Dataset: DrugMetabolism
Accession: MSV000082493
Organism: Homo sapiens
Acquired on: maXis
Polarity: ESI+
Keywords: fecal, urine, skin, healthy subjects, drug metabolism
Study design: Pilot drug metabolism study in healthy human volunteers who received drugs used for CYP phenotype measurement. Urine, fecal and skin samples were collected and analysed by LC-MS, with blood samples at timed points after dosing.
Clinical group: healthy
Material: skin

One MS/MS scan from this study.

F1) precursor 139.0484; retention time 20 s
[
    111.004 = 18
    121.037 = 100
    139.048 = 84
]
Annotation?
Ion formula C4H8N2NaO2+; adduct and structure open. (p = 0.94).
Peak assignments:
121.037 = C4H6N2NaO+ (loss of H2O)
139.048 = C4H8N2NaO2+ (precursor)
Structure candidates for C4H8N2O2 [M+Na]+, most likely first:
CC(=O)NNC(C)=O: 10%
2-hydroxyiminobutanamide, CCC(=NO)C(N)=O: 3%
none of these: 87%
